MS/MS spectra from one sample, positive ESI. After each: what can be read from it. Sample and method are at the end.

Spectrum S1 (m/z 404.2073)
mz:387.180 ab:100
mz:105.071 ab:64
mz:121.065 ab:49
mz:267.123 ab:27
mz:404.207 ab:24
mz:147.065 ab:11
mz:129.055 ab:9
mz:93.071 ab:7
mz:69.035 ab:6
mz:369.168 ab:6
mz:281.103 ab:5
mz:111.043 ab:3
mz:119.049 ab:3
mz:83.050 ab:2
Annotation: Likely formula C22H26O6 ([M+NH4]+, ion C22H30NO6+). Observed at 38 s.
Ranked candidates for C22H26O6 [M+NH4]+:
  Cc1ccc(C2OC3COC(c4ccc(C)cc4)OC3C(C(O)CO)O2)cc1: 0.47
  Cc1cccc(C2OC3COC(c4cccc(C)c4)OC3C(C(O)CO)O2)c1: 0.06
  Cc1ccccc1C1OC2COC(c3ccccc3C)OC2C(C(O)CO)O1: 0.05
  Cc1ccc(C2OCC(C3OC(c4ccc(C)cc4)OC3C(O)CO)O2)cc1: 0.04
  something else: 0.38
Annotated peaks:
  93.071: C7H9+
  105.071: C8H9+
  121.065: C8H9O+
  129.055: C6H9O3+
  147.065: C6H11O4+
  267.123: C14H19O5+
  281.103: C14H17O6+
  369.168: C22H25O5+ (loss of H2O + NH3)
  387.180: C22H27O6+ (loss of NH3)
  404.207: precursor

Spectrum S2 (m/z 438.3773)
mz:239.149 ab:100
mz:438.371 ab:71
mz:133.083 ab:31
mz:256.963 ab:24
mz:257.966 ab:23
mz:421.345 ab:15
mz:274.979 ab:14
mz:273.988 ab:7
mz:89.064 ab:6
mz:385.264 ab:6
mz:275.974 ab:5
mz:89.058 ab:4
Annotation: No confident match or formula. Observed at 56 s.

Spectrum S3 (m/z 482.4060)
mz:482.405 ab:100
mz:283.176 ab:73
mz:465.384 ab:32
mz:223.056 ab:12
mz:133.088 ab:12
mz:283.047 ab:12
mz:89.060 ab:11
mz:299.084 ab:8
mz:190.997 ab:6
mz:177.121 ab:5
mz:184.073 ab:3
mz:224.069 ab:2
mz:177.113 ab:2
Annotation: Likely formula C25H52O7 ([M+NH4]+, ion C25H56NO7+). Observed at 81 s.
Ranked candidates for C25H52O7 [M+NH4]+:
  CCCCCCCCCCCCCOCCOCCOCCOCCOCCOCCO: 0.22
  CCCCCCCCCCCC(C)OCCOCCOCCOCCOCCOCCO (in silico): 0.10
  something else: 0.68
Annotated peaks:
  283.176: C12H27O7+
  482.405: precursor

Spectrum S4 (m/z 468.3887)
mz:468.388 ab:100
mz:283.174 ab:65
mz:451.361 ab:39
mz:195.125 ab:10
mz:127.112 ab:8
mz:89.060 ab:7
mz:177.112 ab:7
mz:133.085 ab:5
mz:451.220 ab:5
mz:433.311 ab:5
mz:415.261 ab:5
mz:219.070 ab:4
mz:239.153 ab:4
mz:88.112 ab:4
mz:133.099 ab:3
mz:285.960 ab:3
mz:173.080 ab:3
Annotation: Likely formula C24H50O7 ([M+NH4]+, ion C24H54NO7+). Class: Organooxygen compounds. Observed at 158 s.
Ranked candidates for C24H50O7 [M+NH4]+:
  Hexaethylene glycol monododecyl ether, CCCCCCCCCCCCOCCOCCOCCOCCOCCOCCO: 0.45
  CCCCCCCCCCC(C)OCCOCCOCCOCCOCCOCCO (in silico): 0.04
  CCCCCCCC(CCCC)OCCOCCOCCOCCOCCOCCO: 0.03
  something else: 0.48
Annotated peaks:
  127.112: C8H15O+
  195.125: C11H17NO2+•
  283.174: C12H27O7+
  451.361: C24H51O7+ (loss of NH3)
  468.388: precursor

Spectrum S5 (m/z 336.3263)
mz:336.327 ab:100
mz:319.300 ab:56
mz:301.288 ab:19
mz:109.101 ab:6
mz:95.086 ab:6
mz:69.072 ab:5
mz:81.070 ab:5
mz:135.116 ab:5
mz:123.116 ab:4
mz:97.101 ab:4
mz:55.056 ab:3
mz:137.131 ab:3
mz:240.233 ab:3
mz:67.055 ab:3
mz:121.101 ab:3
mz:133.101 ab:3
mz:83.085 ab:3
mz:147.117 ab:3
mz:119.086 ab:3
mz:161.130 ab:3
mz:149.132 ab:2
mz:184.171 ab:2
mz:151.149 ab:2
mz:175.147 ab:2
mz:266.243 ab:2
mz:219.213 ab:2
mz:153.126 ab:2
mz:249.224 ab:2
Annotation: The ion is C22H42NO+. Observed at 230 s.
Annotated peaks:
  67.055: C5H7+
  81.070: C6H9+
  83.085: C6H11+
  95.086: C7H11+
  97.101: C7H13+
  109.101: C8H13+
  119.086: C9H11+
  121.101: C9H13+
  123.116: C9H15+
  133.101: C10H13+
  147.117: C11H15+
  149.132: C11H17+
  240.233: C15H30NO+ (loss of C7H12)
  301.288: C22H37+ (loss of H2O + NH3)
  319.300: C22H39O+ (loss of NH3)
  336.327: precursor

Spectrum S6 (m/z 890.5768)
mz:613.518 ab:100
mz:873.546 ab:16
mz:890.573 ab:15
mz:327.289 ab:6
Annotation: Likely formula C46H81O13P ([M+NH4]+, ion C46H85NO13P+). Observed at 332 s.
Annotated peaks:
  327.289: C20H39O3+
  613.518: C40H69O4+
  873.546: C46H82O13P+ (loss of NH3)
  890.573: precursor

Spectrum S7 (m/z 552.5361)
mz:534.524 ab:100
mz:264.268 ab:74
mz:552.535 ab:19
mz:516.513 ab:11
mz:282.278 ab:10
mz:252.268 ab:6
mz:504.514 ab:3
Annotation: ceramide; Cer 18:1;O2/17:0; C35H69NO3; [M+H]+. Observed at 424 s.
Annotated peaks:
  252.268: C17H34N+
  264.268: C18H34N+
  282.278: C18H36NO+
  516.513: C35H66NO+ (loss of 2 H2O)
  534.524: C35H68NO2+ (loss of H2O)
  552.535: precursor

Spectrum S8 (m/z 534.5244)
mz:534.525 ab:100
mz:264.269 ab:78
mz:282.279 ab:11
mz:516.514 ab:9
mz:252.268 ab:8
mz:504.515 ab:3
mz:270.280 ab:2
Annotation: The ion is C35H68NO2+. Observed at 427 s.
Annotated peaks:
  252.268: C17H34N+
  264.269: C18H34N+
  282.279: C18H36NO+
  504.515: C34H66NO+ (loss of CH2O)
  516.514: C35H66NO+ (loss of H2O)
  534.525: precursor

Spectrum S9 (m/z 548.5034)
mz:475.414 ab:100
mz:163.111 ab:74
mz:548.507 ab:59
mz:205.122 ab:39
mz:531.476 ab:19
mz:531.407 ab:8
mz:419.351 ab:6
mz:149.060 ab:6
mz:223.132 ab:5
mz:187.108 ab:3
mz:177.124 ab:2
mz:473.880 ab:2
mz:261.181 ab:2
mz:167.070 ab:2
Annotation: The ion is C35H66NO3+. Class: Fatty Acyls. Observed at 478 s.
Annotated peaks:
  149.060: C9H9O2+
  163.111: C11H15O+
  205.122: C13H17O2+
  223.132: C13H19O3+
  419.351: C27H47O3+
  475.414: C31H55O3+ (loss of C4H11N)
  531.476: C35H63O3+ (loss of NH3)
  548.507: precursor

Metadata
Run type: standard
Material: lipid standards
Method: reversed phase LC-QTOF
Project: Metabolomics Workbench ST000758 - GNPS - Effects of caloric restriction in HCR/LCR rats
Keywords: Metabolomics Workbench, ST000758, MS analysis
